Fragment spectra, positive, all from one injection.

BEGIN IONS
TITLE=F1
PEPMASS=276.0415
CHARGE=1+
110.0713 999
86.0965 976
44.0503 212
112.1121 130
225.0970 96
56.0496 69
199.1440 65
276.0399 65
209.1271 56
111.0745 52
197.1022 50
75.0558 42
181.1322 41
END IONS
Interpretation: Ion C10H11N3NaO3S+, likely [M+Na]+ of C10H11N3O3S; structure open. Likely class: Benzene and substituted derivatives. Another ion of the same compound would help confirm this. Eluted at 550 s.

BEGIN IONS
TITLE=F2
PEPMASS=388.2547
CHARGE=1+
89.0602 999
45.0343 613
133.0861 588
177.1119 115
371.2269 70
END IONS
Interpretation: [M+NH4]+ of C16H34O9: Octaethylene glycol, OCCOCCOCCOCCOCCOCCOCCOCCO, or an isomer much like it. Likely class: Organooxygen compounds. Eluted at 641 s.
Chance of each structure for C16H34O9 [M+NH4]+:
Octaethylene glycol, OCCOCCOCCOCCOCCOCCOCCOCCO, p=0.44
other, p=0.56

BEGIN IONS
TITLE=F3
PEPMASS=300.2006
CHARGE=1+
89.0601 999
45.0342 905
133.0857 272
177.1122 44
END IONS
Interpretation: C12H26O7, seen as [M+NH4]+; assigned to Hexaethylene glycol, OCCOCCOCCOCCOCCOCCO. Eluted at 515 s.
Chance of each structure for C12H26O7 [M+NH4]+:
Hexaethylene glycol, OCCOCCOCCOCCOCCOCCO, p=0.90
other, p=0.10

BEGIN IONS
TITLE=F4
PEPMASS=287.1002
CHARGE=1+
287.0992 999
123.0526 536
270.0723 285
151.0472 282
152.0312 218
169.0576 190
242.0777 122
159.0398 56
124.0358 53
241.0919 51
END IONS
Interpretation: [M+Na]+, C13H16N2O4, N=C(O)CCC(N=C(O)Cc1ccccc1)C(=O)O, Phenylacetylglutamine [level 2]. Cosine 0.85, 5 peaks. Eluted at 453 s.

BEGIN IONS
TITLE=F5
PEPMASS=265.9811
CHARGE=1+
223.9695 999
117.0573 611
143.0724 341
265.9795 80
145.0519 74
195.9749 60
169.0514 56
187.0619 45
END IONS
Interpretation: Ion formula probably C11H9BrNO2+. Eluted at 606 s.

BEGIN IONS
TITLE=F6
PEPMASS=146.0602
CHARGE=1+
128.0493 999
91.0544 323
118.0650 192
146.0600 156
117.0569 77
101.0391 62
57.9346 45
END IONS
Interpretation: Ion formula C9H8NO+; adduct and structure open. Likely class: Isoquinolines and derivatives. Eluted at 534 s.

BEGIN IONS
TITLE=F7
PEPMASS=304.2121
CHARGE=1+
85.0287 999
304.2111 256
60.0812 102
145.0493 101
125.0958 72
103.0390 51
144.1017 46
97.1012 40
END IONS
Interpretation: [M+H]+ of CAR 8:0;O, C15H29NO5 (rule-based lipid annotation). Eluted at 647 s.

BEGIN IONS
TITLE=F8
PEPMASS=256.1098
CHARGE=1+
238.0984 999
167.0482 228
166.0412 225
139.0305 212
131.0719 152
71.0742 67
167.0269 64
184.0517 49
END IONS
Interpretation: Neutral formula C13H18ClNO2 ([M+H]+); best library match Radafaxine, SMILES CC1NC(C)(C)COC1(O)c1cccc(Cl)c1. Ambiguous: hydroxybupropion (CC(NC(C)(C)CO)C(=O)c1cccc(Cl)c1) fits too. Eluted at 647 s.

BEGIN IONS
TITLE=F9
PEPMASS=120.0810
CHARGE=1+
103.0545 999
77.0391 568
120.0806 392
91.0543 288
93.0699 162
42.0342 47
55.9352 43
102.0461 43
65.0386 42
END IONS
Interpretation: Ion formula C8H10N+; adduct and structure open. Eluted at 612 s.

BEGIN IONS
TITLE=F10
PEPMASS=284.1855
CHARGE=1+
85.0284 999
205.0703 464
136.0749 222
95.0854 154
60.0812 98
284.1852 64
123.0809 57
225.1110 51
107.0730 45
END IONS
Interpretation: CAR 8:2, C15H25NO4, [M+H]+; acylcarnitine by its class-specific fragments. Eluted at 614 s.

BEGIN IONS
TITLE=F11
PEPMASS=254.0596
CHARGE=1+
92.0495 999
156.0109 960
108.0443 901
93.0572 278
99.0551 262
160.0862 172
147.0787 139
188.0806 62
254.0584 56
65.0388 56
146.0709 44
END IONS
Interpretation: Ion C10H12N3O3S+, likely [M+H]+ of C10H11N3O3S; structure open. Likely class: Benzene and substituted derivatives. Eluted at 548 s.

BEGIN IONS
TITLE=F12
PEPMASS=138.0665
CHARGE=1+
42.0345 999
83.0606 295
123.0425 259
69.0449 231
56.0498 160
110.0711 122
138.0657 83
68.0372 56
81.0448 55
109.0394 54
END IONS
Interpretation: Ion formula C6H8N3O+; adduct and structure open. Eluted at 510 s.

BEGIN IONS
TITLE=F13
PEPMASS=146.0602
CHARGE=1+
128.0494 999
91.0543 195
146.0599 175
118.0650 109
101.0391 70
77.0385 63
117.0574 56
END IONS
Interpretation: Ion formula C9H8NO+; adduct and structure open. Likely class: Isoquinolines and derivatives. Eluted at 532 s.

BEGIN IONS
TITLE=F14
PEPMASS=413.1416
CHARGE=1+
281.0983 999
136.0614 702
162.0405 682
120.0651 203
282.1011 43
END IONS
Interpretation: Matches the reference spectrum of N6-Threonylcarbamoyladenosine. Formula C15H20N6O8, ion [M+H]+, structure CC(O)C(NC(=O)Nc1ncnc2c1ncn2C1OC(CO)C(O)C1O)C(=O)O. Compound class: Nucleosides, nucleotides, and analogues / Purine nucleosides. Eluted at 492 s.

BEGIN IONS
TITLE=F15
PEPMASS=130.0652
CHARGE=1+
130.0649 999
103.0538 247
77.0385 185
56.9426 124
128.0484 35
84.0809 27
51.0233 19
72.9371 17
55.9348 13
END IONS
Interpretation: Ion formula C9H8N+; adduct and structure open. May be an in-source fragment. Eluted at 599 s.

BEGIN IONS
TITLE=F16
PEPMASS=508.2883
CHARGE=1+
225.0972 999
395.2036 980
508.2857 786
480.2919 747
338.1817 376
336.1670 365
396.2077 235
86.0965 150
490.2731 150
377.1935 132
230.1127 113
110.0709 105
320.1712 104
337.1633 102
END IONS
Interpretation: Ion C23H38N7O6+, likely [M+H]+ of C23H37N7O6; structure open. Eluted at 546 s.

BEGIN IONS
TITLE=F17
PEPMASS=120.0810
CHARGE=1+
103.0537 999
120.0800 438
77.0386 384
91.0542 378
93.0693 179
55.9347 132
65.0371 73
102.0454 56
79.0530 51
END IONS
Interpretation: Ion formula C8H10N+; adduct and structure open. Eluted at 566 s.

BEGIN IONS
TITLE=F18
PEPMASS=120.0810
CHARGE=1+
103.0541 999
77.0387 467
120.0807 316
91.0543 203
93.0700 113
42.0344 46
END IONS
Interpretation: Ion formula C8H10N+; adduct and structure open. Eluted at 659 s.

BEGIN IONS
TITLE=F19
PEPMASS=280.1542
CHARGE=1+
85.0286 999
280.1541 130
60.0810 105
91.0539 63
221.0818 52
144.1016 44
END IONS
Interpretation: Putatively Phenylacetyl-carnitine (C15H22NO4, [M]+): C[N+](C)(C)CC(CC(=O)O)OC(=O)Cc1ccccc1. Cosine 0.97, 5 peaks. Eluted at 458 s.

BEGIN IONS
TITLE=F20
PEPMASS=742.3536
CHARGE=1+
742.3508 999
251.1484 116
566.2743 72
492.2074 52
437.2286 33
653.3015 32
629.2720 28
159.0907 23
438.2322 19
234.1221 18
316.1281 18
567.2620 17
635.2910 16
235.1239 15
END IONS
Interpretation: Not annotated. Eluted at 563 s.

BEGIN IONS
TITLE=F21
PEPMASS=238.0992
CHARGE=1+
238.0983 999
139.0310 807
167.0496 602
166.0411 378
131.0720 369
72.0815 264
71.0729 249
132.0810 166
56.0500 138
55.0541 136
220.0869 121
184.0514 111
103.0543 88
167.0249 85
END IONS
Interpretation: Ion formula C13H17ClNO+; adduct and structure open. Likely class: Oxazinanes. Eluted at 648 s.

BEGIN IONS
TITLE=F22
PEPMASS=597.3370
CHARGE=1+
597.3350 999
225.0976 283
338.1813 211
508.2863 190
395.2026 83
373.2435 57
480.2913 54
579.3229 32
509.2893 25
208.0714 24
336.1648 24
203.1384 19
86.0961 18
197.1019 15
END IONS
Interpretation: Ion C26H45N8O8+, likely [M+H]+ of C26H44N8O8; structure open. Likely class: Polypeptides. Eluted at 544 s.

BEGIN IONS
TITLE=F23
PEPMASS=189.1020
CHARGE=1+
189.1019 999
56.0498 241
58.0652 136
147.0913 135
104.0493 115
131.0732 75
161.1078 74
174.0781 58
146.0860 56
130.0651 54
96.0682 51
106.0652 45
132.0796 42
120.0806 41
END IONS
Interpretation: [M+H]+ of C11H12N2O. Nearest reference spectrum Antipyrine, Cc1cc(=O)n(-c2ccccc2)n1C; the fit is partial, so an isomer is as likely. Compound class: Organoheterocyclic compounds / Azoles. Eluted at 612 s.

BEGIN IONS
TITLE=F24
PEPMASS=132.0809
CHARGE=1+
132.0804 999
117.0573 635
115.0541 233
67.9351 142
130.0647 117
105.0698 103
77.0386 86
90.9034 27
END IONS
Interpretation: Ion formula C9H10N+; adduct and structure open. Eluted at 615 s.

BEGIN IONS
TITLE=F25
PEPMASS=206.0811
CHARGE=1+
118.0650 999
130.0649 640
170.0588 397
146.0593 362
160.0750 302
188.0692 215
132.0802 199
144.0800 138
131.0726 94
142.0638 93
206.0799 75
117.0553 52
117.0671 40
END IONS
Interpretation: Putatively Indolelactic acid (C11H11NO3, [M+H]+): O=C(O)C(O)Cc1c[nH]c2ccccc12. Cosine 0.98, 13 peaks. Eluted at 600 s.

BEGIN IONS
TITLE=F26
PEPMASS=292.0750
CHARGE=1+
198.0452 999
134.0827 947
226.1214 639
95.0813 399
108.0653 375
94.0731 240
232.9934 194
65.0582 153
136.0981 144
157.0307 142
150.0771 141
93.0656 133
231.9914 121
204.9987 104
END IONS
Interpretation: Unknown. Eluted at 518 s.

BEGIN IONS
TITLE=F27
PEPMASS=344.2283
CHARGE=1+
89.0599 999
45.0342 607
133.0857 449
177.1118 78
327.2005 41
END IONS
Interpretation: [M+NH4]+ of C14H30O8: heptaethylene glycol, OCCOCCOCCOCCOCCOCCOCCO, or an isomer much like it. Eluted at 582 s.
Chance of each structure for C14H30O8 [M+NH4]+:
heptaethylene glycol, OCCOCCOCCOCCOCCOCCOCCO, p=0.48
other, p=0.52

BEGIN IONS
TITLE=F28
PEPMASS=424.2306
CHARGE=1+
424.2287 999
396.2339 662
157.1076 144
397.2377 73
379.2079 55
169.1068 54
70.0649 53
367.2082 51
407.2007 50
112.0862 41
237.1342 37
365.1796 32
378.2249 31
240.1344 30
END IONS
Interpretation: Ion C18H30N7O5+, likely [M+H]+ of C18H29N7O5; structure open. Likely class: Carboxylic acids and derivatives. Eluted at 624 s.
Chance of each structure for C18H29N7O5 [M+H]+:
N=C(N)NCCCC1NC(=O)C2CCCN2C(=O)C2CC(O)CN2C(=O)CNC1=O (in silico), p=0.18
N=C(N)NCCCC1NC(=O)C2CC(O)CN2C(=O)CNC(=O)C2CCCN2C1=O (in silico), p=0.04
other, p=0.78

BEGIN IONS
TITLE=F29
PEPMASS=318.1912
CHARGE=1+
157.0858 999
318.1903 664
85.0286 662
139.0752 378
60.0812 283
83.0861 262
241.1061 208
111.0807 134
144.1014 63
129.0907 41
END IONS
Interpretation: acylcarnitine; CAR 8:1;O2; C15H27NO6; [M+H]+. Eluted at 489 s.

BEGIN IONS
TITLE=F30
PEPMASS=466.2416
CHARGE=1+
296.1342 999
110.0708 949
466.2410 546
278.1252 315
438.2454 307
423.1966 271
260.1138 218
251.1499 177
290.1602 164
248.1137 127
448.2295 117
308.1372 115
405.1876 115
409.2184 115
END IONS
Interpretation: Ion C20H32N7O6+, likely [M+H]+ of C20H31N7O6; structure open. Likely class: Carboxylic acids and derivatives. Eluted at 556 s.

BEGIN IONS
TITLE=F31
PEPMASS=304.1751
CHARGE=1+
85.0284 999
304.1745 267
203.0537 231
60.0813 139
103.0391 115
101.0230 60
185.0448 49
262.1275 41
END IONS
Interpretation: Fragments are those of a acylcarnitine. Mass fits CAR 7:1;O2, C14H25NO6, as [M+H]+. Eluted at 472 s.

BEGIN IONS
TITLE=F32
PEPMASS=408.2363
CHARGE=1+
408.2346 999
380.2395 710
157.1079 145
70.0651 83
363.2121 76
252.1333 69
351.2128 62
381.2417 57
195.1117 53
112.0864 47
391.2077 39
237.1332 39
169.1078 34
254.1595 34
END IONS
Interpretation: Ion C18H30N7O4+, likely [M+H]+ of C18H29N7O4; structure open. Likely class: Carboxylic acids and derivatives. Eluted at 660 s.
Chance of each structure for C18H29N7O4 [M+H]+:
N=C(N)NCCCC1NC(=O)C2CCCN2C(=O)C2CCCN2C(=O)CNC1=O (in silico), p=0.14
N=C(N)NCCCC1NC(=O)CNC(=O)C2CCCN2C(=O)C2CCCN2C1=O (in silico), p=0.05
other, p=0.81

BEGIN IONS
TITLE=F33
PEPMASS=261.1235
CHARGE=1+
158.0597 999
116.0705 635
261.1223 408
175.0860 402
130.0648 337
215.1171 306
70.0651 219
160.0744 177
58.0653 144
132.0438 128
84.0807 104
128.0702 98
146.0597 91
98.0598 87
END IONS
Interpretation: Ion formula C14H17N2O3+; adduct and structure open. Eluted at 461 s.

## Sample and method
Source: Homo sapiens
Instrument: 6545 Q-TOF LC/MS
Data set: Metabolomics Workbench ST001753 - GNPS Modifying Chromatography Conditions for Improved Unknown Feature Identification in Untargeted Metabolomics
